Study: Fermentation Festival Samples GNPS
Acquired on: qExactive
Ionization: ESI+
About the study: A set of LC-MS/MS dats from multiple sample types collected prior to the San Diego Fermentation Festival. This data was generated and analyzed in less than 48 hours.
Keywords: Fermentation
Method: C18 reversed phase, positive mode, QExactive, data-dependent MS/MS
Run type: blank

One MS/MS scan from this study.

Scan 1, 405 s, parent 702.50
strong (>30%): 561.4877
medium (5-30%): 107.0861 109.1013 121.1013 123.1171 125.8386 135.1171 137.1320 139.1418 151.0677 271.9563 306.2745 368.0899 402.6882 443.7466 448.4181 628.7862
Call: C38H72NO8P, [M+H]+: PE 33:2 or an isomer (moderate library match). Compound class: phosphatidylethanolamine.
Peak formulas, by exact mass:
107.0861: C8H11+
109.1013: C8H13+
121.1013: C9H13+
123.1171: C9H15+
135.1171: C10H15+
137.1320: C10H17+
561.4877: C36H65O4+ loss of C2H8NO4P
